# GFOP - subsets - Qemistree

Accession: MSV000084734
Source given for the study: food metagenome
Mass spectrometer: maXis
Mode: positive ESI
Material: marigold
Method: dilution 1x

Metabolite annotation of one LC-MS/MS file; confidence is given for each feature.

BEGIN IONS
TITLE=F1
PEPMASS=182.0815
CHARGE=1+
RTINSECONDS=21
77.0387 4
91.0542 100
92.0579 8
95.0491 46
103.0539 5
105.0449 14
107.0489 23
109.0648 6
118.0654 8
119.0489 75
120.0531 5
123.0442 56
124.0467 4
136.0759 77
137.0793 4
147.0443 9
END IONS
[M+H]+ of Tyrosine (C9H11NO3); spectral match. NC(Cc1ccc(O)cc1)C(=O)O.
Peak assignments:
77.0387 = C6H5+ phenyl
91.0542 = C7H7+ benzyl/tropylium
95.0491 = C6H7O+ (*c1ccc(O)cc1)
103.0539 = C8H7+
107.0489 = C7H7O+ hydroxybenzyl
109.0648 = C7H9O+ (*Cc1ccc(O)cc1)
118.0654 = C8H8N+
119.0489 = C8H7O+
123.0442 = C7H7O2+
136.0759 = C8H10NO+ tyrosine immonium
147.0443 = C9H7O2+

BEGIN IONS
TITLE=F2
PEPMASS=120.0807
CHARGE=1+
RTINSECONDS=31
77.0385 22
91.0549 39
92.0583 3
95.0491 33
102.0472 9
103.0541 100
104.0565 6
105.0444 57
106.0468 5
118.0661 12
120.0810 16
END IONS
The ion is C8H10N+. May be an in-source fragment.
Peak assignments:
77.0385 = C6H5+
91.0549 = C7H7+
103.0541 = C8H7+
120.0810 = precursor

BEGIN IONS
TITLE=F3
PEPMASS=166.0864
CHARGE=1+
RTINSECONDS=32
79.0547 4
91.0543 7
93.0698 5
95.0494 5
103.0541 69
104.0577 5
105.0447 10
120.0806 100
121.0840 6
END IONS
[M+H]+, C9H11NO2, NC(Cc1ccccc1)C(=O)O, Phenylalanine [level 2].
Peak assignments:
79.0547 = C6H7+ (*c1ccccc1)
91.0543 = C7H7+ benzyl/tropylium
93.0698 = C7H9+ (*Cc1ccccc1)
95.0494 = C6H7O+
103.0541 = C8H7+
120.0806 = C8H10N+ phenylalanine immonium

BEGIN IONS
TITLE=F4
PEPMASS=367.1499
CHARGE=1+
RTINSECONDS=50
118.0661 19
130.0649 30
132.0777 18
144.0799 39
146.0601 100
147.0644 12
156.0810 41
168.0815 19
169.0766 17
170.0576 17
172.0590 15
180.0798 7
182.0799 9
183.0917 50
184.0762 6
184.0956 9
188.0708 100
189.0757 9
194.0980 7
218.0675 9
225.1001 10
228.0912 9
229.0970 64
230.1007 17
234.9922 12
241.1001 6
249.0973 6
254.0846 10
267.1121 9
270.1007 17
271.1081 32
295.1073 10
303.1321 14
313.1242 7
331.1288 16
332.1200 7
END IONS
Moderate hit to 1-beta-D-Glucopyranosyl-L-tryptophan, NC(Cc1cn(C2OC(CO)C(O)C(O)C2O)c2ccccc12)C(=O)O; C17H22N2O7 as [M+H]+. The formula is firmer than the structure.
Peak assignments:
130.0649 = C9H8N+
144.0799 = C10H10N+
146.0601 = C9H8NO+
156.0810 = C11H10N+
168.0815 = C12H10N+
169.0766 = C11H9N2+
170.0576 = C8H10O4+•
180.0798 = C13H10N+
183.0917 = C12H11N2+
184.0762 = C12H10NO+
188.0708 = C11H10NO2+
229.0970 = C13H13N2O2+

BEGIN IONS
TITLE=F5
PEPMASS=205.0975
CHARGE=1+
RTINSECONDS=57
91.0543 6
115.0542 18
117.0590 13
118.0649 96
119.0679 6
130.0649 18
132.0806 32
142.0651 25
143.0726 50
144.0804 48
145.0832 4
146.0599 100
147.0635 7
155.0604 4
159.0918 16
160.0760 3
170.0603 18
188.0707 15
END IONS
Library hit: Tryptophan; C11H12N2O2; [M+H]+; NC(Cc1c[nH]c2ccccc12)C(=O)O.
Peak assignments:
91.0543 = C7H7+
115.0542 = C9H7+
118.0649 = C8H8N+ (*c1c[nH]c2ccccc12)
130.0649 = C9H8N+ indolylmethyl (quinolinium)
132.0806 = C9H10N+ (*Cc1c[nH]c2ccccc12)
142.0651 = C10H8N+
143.0726 = C10H9N+•
144.0804 = C10H10N+
146.0599 = C9H8NO+
159.0918 = C10H11N2+ tryptophan immonium
170.0603 = C11H8NO+
188.0707 = C11H10NO2+

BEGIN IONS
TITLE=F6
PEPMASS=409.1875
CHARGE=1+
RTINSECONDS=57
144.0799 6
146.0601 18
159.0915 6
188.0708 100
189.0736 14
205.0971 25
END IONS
The ion is C22H25N4O4+.
Peak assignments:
144.0799 = C10H10N+
146.0601 = C9H8NO+
159.0915 = C10H11N2+
188.0708 = C11H10NO2+
205.0971 = C11H13N2O2+
Structure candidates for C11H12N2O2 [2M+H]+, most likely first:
Tryptophan, NC(Cc1c[nH]c2ccccc12)C(=O)O: 0.30
other: 0.70

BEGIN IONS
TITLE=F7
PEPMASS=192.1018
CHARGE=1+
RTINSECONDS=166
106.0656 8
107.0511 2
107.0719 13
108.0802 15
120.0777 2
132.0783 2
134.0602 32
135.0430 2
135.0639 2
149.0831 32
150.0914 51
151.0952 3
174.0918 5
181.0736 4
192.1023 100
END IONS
The ion is C11H14NO2+.
Peak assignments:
106.0656 = C7H8N+
107.0719 = C7H9N+•
108.0802 = C7H10N+
134.0602 = C8H8NO+
149.0831 = C9H11NO+•
150.0914 = C9H12NO+
174.0918 = C11H12NO+
192.1023 = precursor

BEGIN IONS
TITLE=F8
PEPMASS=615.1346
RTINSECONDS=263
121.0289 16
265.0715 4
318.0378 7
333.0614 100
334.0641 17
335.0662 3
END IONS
Unknown.

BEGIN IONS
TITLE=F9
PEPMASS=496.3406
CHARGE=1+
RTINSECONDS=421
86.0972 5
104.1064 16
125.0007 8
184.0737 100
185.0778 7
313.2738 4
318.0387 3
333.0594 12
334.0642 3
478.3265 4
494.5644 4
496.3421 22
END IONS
Level 3: LPC 16:0 | C24H50NO7P | [M+H]+. Branching and the place of the chain on the backbone are not determined.
Peak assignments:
86.0972 = C5H12N+
104.1064 = C5H14NO+
125.0007 = C2H6O4P+
184.0737 = C5H15NO4P+
313.2738 = C19H37O3+
496.3421 = precursor

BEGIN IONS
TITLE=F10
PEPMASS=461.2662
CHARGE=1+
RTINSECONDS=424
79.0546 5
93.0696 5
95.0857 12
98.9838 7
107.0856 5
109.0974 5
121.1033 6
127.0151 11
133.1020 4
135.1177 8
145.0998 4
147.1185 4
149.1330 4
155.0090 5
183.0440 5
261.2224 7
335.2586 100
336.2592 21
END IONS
Likely formula C23H41O7P ([M+H]+, ion C23H42O7P+). Likely class: Glycerophospholipids.
Peak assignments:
79.0546 = C6H7+
93.0696 = C7H9+
95.0857 = C7H11+
98.9838 = H4O4P+
107.0856 = C8H11+
127.0151 = C2H8O4P+
135.1177 = C10H15+
149.1330 = C11H17+
183.0440 = C12H7O2+
335.2586 = C21H35O3+
Structure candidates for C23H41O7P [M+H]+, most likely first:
CCC=CCC=CCC=CCCCCCCCC(=O)OCC(O)COP(=O)(O)OCC: 0.44
CCC=CCC=CCC=CCCCCCCCC(=O)OC(CO)COP(=O)(O)OCC (in silico): 0.04
other: 0.52

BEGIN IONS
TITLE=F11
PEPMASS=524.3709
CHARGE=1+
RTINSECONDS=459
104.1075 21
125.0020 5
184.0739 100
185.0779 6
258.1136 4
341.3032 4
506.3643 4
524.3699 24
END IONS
lysophosphatidylcholine; LPC 18:0; C26H54NO7P; [M+H]+.
Peak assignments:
104.1075 = C5H14NO+
184.0739 = C5H15NO4P+
524.3699 = precursor

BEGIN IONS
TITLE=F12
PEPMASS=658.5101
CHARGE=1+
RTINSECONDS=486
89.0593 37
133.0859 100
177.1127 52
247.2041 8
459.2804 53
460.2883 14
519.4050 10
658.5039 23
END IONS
Likely formula C33H68O11 ([M+NH4]+, ion C33H72NO11+).
Peak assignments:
89.0593 = C4H9O2+
133.0859 = C6H13O3+
177.1127 = C8H17O4+
459.2804 = C20H43O11+
658.5039 = precursor
Structure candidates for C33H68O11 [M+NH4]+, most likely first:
CCCCCCCCCCCC(C)OCCOCCOCCOCCOCCOCCOCCOCCOCCOCCO: 0.13
C13-Alcohol-10-ethoxylate, CCCCCCCCCCCCCOCCOCCOCCOCCOCCOCCOCCOCCOCCOCCO: 0.11
other: 0.76

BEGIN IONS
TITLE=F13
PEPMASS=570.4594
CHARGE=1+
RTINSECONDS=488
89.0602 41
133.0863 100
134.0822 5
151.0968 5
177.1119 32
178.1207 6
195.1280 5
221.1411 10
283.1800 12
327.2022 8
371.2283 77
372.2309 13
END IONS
Likely formula C29H60O9 ([M+NH4]+, ion C29H64NO9+).
Peak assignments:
89.0602 = C4H9O2+
133.0863 = C6H13O3+
151.0968 = C6H15O4+
177.1119 = C8H17O4+
221.1411 = C13H19NO2+•
327.2022 = C14H31O8+
371.2283 = C16H35O9+
Structure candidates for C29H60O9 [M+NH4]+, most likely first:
CCCCCCCCCCCC(C)OCCOCCOCCOCCOCCOCCOCCOCCO: 0.26
CCCCCCCCCCCCCOCCOCCOCCOCCOCCOCCOCCOCCO: 0.14
CCCCCCCCCCC(CC)OCCOCCOCCOCCOCCOCCOCCOCCO (in silico): 0.04
CCCCCCC(CCCCCC)OCCOCCOCCOCCOCCOCCOCCOCCO (in silico): 0.03
other: 0.53

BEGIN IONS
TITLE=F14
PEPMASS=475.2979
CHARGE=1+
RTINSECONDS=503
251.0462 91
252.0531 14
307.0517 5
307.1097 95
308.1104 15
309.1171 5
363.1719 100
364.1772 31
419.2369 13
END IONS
Likely formula C28H43O4P ([M+H]+, ion C28H44O4P+).
Peak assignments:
251.0462 = C12H12O4P+
307.1097 = C16H20O4P+
363.1719 = C20H28O4P+
Structure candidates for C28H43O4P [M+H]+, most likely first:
bis(2,4-ditert-butylphenyl) hydrogen phosphate, CC(C)(C)c1ccc(OP(=O)(O)Oc2ccc(C(C)(C)C)cc2C(C)(C)C)c(C(C)(C)C)c1: 0.30
bis(2,6-ditert-butylphenyl) hydrogen phosphate, CC(C)(C)c1cccc(C(C)(C)C)c1OP(=O)(O)Oc1c(C(C)(C)C)cccc1C(C)(C)C: 0.07
CC(C)(C)CC(C)(C)c1ccc(OP(=O)(O)Oc2ccc(C(C)(C)CC(C)(C)C)cc2)cc1: 0.04
bis(3,5-ditert-butylphenyl) hydrogen phosphate, CC(C)(C)c1cc(OP(=O)(O)Oc2cc(C(C)(C)C)cc(C(C)(C)C)c2)cc(C(C)(C)C)c1: 0.03
other: 0.56

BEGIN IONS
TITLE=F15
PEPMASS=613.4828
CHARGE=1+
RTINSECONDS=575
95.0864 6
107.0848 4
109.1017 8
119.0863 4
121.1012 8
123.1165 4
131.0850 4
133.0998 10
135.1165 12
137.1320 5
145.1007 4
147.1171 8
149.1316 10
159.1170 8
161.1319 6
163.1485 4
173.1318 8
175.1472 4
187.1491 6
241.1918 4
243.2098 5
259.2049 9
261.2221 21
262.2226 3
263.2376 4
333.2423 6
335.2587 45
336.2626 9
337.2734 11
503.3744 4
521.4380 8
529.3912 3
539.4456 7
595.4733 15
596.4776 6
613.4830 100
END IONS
Likely formula C39H64O5 ([M+H]+, ion C39H65O5+).
Peak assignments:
95.0864 = C7H11+
107.0848 = C8H11+
109.1017 = C8H13+
119.0863 = C9H11+
121.1012 = C9H13+
123.1165 = C9H15+
131.0850 = C10H11+
135.1165 = C10H15+
137.1320 = C10H17+
145.1007 = C11H13+
147.1171 = C11H15+
149.1316 = C11H17+
159.1170 = C12H15+
161.1319 = C12H17+
163.1485 = C12H19+
173.1318 = C13H17+
175.1472 = C13H19+
243.2098 = C18H27+
259.2049 = C18H27O+
261.2221 = C18H29O+
263.2376 = C18H31O+
333.2423 = C21H33O3+
335.2587 = C21H35O3+
337.2734 = C21H37O3+
503.3744 = C31H51O5+
539.4456 = C36H59O3+
595.4733 = C39H63O4+
613.4830 = precursor

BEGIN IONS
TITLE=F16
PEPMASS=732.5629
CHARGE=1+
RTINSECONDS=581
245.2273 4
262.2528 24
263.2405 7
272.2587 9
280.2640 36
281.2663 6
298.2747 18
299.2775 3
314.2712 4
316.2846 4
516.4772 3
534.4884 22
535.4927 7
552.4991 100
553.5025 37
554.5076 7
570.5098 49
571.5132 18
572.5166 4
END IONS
Likely formula C40H77NO10 ([M+H]+, ion C40H78NO10+).
Peak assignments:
262.2528 = C18H32N+
272.2587 = C16H34NO2+
280.2640 = C18H34NO+
298.2747 = C18H36NO2+
316.2846 = C18H38NO3+
534.4884 = C34H64NO3+
552.4991 = C34H66NO4+
570.5098 = C34H68NO5+

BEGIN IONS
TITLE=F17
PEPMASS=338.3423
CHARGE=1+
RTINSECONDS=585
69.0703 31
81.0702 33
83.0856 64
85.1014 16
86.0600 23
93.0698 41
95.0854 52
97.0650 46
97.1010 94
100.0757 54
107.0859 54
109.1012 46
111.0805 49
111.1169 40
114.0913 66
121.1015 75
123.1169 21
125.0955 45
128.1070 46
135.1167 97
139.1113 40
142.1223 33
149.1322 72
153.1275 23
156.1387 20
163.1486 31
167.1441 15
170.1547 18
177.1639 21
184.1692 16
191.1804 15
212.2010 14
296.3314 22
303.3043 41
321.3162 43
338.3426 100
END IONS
FA 22:1 amide, C22H43NO, [M+H]+ (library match). Double-bond position and branching are not determined.
Peak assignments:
69.0703 = C5H9+
81.0702 = C6H9+
83.0856 = C6H11+
85.1014 = C6H13+
86.0600 = C4H8NO+
93.0698 = C7H9+
95.0854 = C7H11+
97.0650 = C6H9O+
97.1010 = C7H13+
100.0757 = C5H10NO+
107.0859 = C8H11+
109.1012 = C8H13+
111.0805 = C7H11O+
111.1169 = C8H15+
114.0913 = C6H12NO+
121.1015 = C9H13+
123.1169 = C9H15+
125.0955 = C8H13O+
128.1070 = C7H14NO+
135.1167 = C10H15+
139.1113 = C9H15O+
142.1223 = C8H16NO+
149.1322 = C11H17+
153.1275 = C10H17O+
156.1387 = C9H18NO+
163.1486 = C12H19+
170.1547 = C10H20NO+
177.1639 = C13H21+
184.1692 = C11H22NO+
212.2010 = C13H26NO+
303.3043 = C22H39+
338.3426 = precursor

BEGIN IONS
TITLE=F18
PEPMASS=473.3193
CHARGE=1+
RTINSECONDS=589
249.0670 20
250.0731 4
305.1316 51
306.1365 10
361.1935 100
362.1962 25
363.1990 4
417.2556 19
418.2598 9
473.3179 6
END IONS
Likely formula C29H45O3P ([M+H]+, ion C29H46O3P+).
Peak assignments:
249.0670 = C13H14O3P+
361.1935 = C21H30O3P+
417.2556 = C25H38O3P+
473.3179 = precursor
Structure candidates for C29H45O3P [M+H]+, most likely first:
CC(C)(C)c1ccc(OP(C)(=O)Oc2ccc(C(C)(C)C)cc2C(C)(C)C)c(C(C)(C)C)c1: 0.25
bis(2,4-ditert-butylphenyl) methyl phosphite, COP(Oc1ccc(C(C)(C)C)cc1C(C)(C)C)Oc1ccc(C(C)(C)C)cc1C(C)(C)C: 0.14
Cc1cc(C(C)(C)C)c(OP(O)Oc2ccc(C(C)(C)C)cc2C(C)(C)C)c(C(C)(C)C)c1: 0.11
other: 0.50
